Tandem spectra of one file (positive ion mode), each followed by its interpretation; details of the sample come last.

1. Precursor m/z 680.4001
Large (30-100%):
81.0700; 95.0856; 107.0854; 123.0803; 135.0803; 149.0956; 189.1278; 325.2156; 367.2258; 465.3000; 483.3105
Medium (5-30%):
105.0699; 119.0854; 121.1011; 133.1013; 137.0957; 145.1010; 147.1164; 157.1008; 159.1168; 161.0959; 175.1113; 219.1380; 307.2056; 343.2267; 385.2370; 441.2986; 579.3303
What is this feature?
Likely formula C36H54O11 ([M+NH4]+, ion C36H58NO11+). Class: Steroids and steroid derivatives. Estimated probability 0.97. tR 2.9 min.
Peak assignments: 579.3303 C35H47O7+; 483.3105 C30H43O5+; 441.2986 C28H41O4+; 385.2370 C24H33O4+; 367.2258 C24H31O3+; 343.2267 C22H31O3+; 325.2156 C22H29O2+; 307.2056 C22H27O+; 219.1380 C14H19O2+; 189.1278 C13H17O+; 175.1113 C12H15O+; 161.0959 C11H13O+; 159.1168 C12H15+; 157.1008 C12H13+; 149.0956 C10H13O+; 147.1164 C11H15+; 145.1010 C11H13+; 137.0957 C9H13O+; 135.0803 C9H11O+; 133.1013 C10H13+; 123.0803 C8H11O+; 121.1011 C9H13+; 119.0854 C9H11+; 107.0854 C8H11+; 105.0699 C8H9+; 95.0856 C7H11+; 81.0700 C6H9+

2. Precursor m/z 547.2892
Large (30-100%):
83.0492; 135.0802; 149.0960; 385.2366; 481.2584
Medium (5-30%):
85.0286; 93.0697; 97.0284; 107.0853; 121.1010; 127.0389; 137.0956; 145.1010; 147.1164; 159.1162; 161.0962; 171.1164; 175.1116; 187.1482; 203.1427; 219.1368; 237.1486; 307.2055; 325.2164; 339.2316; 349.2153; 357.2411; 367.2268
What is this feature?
The ion is C30H43O9+. Class: Steroids and steroid derivatives. Estimated probability 0.97. tR 2.9 min.
Peak assignments: 481.2584 C29H37O6+; 385.2366 C24H33O4+; 367.2268 C24H31O3+; 357.2411 C23H33O3+; 349.2153 C24H29O2+; 339.2316 C23H31O2+; 325.2164 C22H29O2+; 307.2055 C22H27O+; 237.1486 C14H21O3+; 219.1368 C14H19O2+; 203.1427 C14H19O+; 187.1482 C14H19+; 175.1116 C12H15O+; 171.1164 C13H15+; 161.0962 C11H13O+; 159.1162 C12H15+; 149.0960 C10H13O+; 147.1164 C11H15+; 145.1010 C11H13+; 137.0956 C9H13O+; 135.0802 C9H11O+; 127.0389 C6H7O3+; 121.1010 C9H13+; 107.0853 C8H11+; 97.0284 C5H5O2+; 93.0697 C7H9+; 85.0286 C4H5O2+; 83.0492 C5H7O+

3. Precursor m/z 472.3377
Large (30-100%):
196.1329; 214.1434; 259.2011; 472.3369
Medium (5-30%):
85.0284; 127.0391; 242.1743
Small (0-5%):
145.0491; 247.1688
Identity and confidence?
The ion is C24H46N3O6+. Estimated probability 0.96. tR 2.9 min.
Peak assignments: 472.3369 C24H46N3O6+ (precursor); 259.2011 C13H27N2O3+; 242.1743 C13H24NO3+; 214.1434 C11H20NO3+; 196.1329 C11H18NO2+; 127.0391 C6H7O3+; 85.0284 C4H5O2+

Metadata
Organism or sample type: Cucumis melo and Bacillus subtilis
MS platform: Q Exactive
Preparation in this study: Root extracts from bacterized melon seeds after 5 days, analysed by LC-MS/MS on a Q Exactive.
Time: 5 days
Strain: FZB42
Material: seed root
Genotype: bmyA fen double knockout
Setting: root position: inicio
Data set: Bacterized roots 3
